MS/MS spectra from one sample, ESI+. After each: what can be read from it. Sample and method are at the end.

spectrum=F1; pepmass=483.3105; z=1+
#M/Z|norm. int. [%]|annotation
483.3092|62|C30H43O5+ precursor
465.2997|47|C30H41O4+ (loss of H2O)
447.2872|15|C30H39O3+ (loss of 2 H2O)
439.2867|56|
438.3083|32|
437.3055|83|C29H41O3+ (loss of CH2O2)
435.2906|38|
420.2940|26|
419.2944|61|C29H39O2+ (loss of CH2O2 + H2O)
389.2816|25|
259.1696|16|C17H23O2+
241.1960|19|
231.1365|38|
229.1585|15|C16H21O+
227.1799|22|C17H23+
215.1423|18|C15H19O+
213.1638|29|C16H21+
203.1419|29|C14H19O+
201.1630|38|C15H21+
199.1491|23|
189.1292|15|
188.1532|19|
187.1487|100|C14H19+
185.1325|63|C14H17+
177.1280|16|C12H17O+
175.1481|17|C13H19+
173.1321|36|C13H17+
161.1342|29|
159.1160|38|C12H15+
151.0718|15|
147.1158|25|C11H15+
145.1002|46|C11H13+
135.1171|23|C10H15+
133.0998|28|
119.0857|42|C9H11+
107.0859|22|C8H11+
Annotation: Ion formula C30H43O5+; adduct and structure open. Estimated probability 1.00. It comes off at 4.2 min.

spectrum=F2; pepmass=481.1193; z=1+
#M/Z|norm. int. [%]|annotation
430.0719|6|
429.0717|15|
412.0628|5|
411.0594|28|
399.0650|10|
394.0669|6|
393.0642|16|C17H7F2N8O2+ (loss of CH9FO3)
375.0599|9|C13H8FN8O5+ (loss of C5H8F2)
372.0697|4|C17H9F3N5O2+ (loss of CH7N3O3)
371.0615|10|
365.0551|8|
353.0520|4|
349.0553|4|
342.0585|4|
341.0523|17|C16H6F3N5O+•
333.0441|6|
323.0455|6|
291.0349|5|
273.0292|26|
272.9924|4|
255.0161|8|
249.0294|14|
237.0258|21|
231.0173|10|
219.0155|8|
215.0226|4|
213.0115|6|
203.0255|10|
164.0419|13|
163.0391|100|
145.0466|7|
145.0269|7|
135.0431|9|
127.0375|5|
97.0264|6|
85.0278|9|C4H5O2+
Annotation: The ion is best explained as C18H16F3N8O5+. It comes off at 2.2 min.

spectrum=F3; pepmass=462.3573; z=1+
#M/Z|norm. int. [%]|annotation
462.3585|79|C28H48NO4+ precursor
364.2737|6|
363.2760|22|C22H37NO3+•
362.2690|100|C22H36NO3+ (loss of C6H12O)
322.2370|9|C19H32NO3+ (loss of C9H16O)
266.1752|33|C15H24NO3+ (loss of C13H24O)
219.1738|25|C15H23O+
102.0904|9|C5H12NO+
85.0609|6|
Annotation: Ion C28H48NO4+, likely [M+H]+ of C28H47NO4; structure open. Estimated probability 0.98. It comes off at 5.4 min.
Ranked candidates for C28H47NO4 [M+H]+: CC(C)(C)c1cc(CCC(=O)OCCN2C(C)(C)CC(O)CC2(C)C)cc(C(C)(C)C)c1O (in silico): 18%; CC(C)(C)c1cc(CCC(=O)OC2CC(C)(C)N(CCO)C(C)(C)C2)cc(C(C)(C)C)c1O: 6%; CCCCc1cc(CCC(=O)OCCN2C(C)(C)CC(O)CC2(C)C)cc(CCCC)c1O: 5%; something else: 71%

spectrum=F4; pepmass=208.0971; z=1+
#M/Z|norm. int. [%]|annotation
149.0967|12|C10H13O+ (loss of CHNO2)
106.0369|4|
105.0332|100|C7H5O+ (loss of C4H9NO2)
95.0849|9|C7H11+ (loss of C4H3NO3)
95.0493|11|C6H7O+ (loss of C5H7NO2)
77.0364|11|
Annotation: Ion formula C11H14NO3+; adduct and structure open. Estimated probability 1.00. It comes off at 2.8 min.

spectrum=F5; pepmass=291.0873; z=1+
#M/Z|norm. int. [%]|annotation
245.1553|4|
237.0309|4|
227.1419|4|
216.1246|5|
202.1077|18|
188.0719|4|
185.0703|4|
177.0099|4|
170.0572|4|
169.0489|4|C8H9O4+ (loss of C7H6O2)
159.0940|6|
158.9968|4|
151.0375|4|
147.0432|3|
145.0491|18|C6H9O4+ (loss of C9H6O2)
143.0938|6|
139.0373|7|
128.0218|3|
127.0371|7|
124.0478|8|
123.1170|9|
123.0439|100|C7H7O2+ (loss of C8H8O4)
119.0856|4|
115.0468|5|
102.0911|5|
99.0441|6|C5H7O2+ (loss of C10H8O4)
84.0808|7|
81.0676|3|
73.0267|4|
Annotation: Ion C15H15O6+, likely [M+H]+ of C15H14O6; structure open. Estimated probability 0.97. It comes off at 3.2 min.
Ranked candidates for C15H14O6 [M+H]+: 3-Hydroxyphloretin, O=C(CCc1ccc(O)c(O)c1)c1c(O)cc(O)cc1O: 10%; something else: 90%

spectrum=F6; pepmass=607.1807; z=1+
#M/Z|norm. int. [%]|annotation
435.1107|3|
319.1119|5|
318.1062|21|
317.1014|100|C17H17O6+
303.0874|8|
299.0925|9|
291.0897|14|
249.0719|6|
207.0663|13|
195.0658|4|C10H11O4+
177.0545|7|C10H9O3+
166.0599|6|
165.0548|77|C9H9O3+
163.0383|5|C9H7O3+
154.0615|3|
153.0556|14|
151.0389|4|
140.0404|4|
139.0389|32|C7H7O3+
123.0440|28|C7H7O2+
Annotation: Ion C32H31O12+, likely [M+H]+ of C32H30O12; structure open. Likely class: Flavonoids. Estimated probability 0.97. It comes off at 3.8 min.
Ranked candidates for C32H30O12 [M+H]+: CC(c1c(O)cc(O)c2c1OC(c1ccc(O)c(O)c1)C(O)C2)c1c(O)cc(O)c2c1OC(c1ccc(O)c(O)c1)C(O)C2: 32%; CC(c1c(O)cc2c(c1O)CC(O)C(c1ccc(O)c(O)c1)O2)c1c(O)cc(O)c2c1OC(c1ccc(O)c(O)c1)C(O)C2: 15%; CCc1c(O)cc(O)c2c1OC(c1ccc(O)c(O)c1)C(O)C2c1c(O)cc(O)c2c1OC(c1ccc(O)c(O)c1)C(O)C2: 13%; Cc1c(O)c(Cc2c(O)cc(O)c3c2OC(c2ccc(O)c(O)c2)C(O)C3)c(O)c2c1OC(c1ccc(O)c(O)c1)C(O)C2: 4%; something else: 36%

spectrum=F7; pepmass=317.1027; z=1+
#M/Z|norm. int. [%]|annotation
207.0668|12|
195.0656|4|C10H11O4+ (loss of C7H6O2)
177.0538|4|
166.0584|6|
165.0542|100|C9H9O3+ (loss of C8H8O3)
161.0586|4|
153.0563|7|
147.0429|18|C9H7O2+ (loss of C8H10O4)
123.0432|34|C7H7O2+ (loss of C10H10O4)
119.0475|5|
Annotation: Ion formula C17H17O6+; adduct and structure open. May be an in-source fragment. Estimated probability 0.94. It comes off at 3.1 min.

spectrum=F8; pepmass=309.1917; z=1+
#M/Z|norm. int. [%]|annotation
216.1247|6|
195.0192|4|
177.0051|7|
167.0214|5|
149.0139|6|
147.1380|9|C8H19O2+ (loss of C6H10O5)
145.0481|13|
131.0493|5|C9H7O+ (loss of C5H22O6)
131.0001|6|
130.1339|5|
129.1273|67|C8H17O+ (loss of C6H12O6)
127.0376|24|
123.1155|5|
123.0441|12|C7H7O2+ (loss of C7H22O5)
112.1196|5|
111.1159|100|C8H15+ (loss of C6H14O7)
109.0272|14|C6H5O2+
99.0437|6|C5H7O2+
98.9751|9|
97.0277|8|C5H5O2+
85.0281|55|C4H5O2+
83.0809|5|
69.0689|63|C5H9+
61.0278|5|C2H5O2+
Annotation: Ion C14H29O7+, likely [M+H]+ of C14H28O7; structure open. Likely class: Fatty Acyls. Estimated probability 0.98. It comes off at 3.2 min.

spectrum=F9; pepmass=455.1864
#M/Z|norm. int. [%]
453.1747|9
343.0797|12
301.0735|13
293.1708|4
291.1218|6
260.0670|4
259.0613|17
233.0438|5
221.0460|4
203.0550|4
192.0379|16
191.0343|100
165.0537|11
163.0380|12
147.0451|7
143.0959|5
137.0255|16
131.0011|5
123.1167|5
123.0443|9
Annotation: No annotation. It comes off at 3.8 min.

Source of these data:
Source given for the study: food metagenome
Instrument: maXis
Material: particulate matter from fermenting juice
Time: day 2 of fermentation
Method: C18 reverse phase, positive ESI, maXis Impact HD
Latitude and longitude as deposited: 33.09 N, 116.64 W
Extract: methanol
Strain: apple variety Granny
Study: GFOP - Food - Plate1-26;28
Tags: Food, Global FoodOmics, GFOP, Beverage
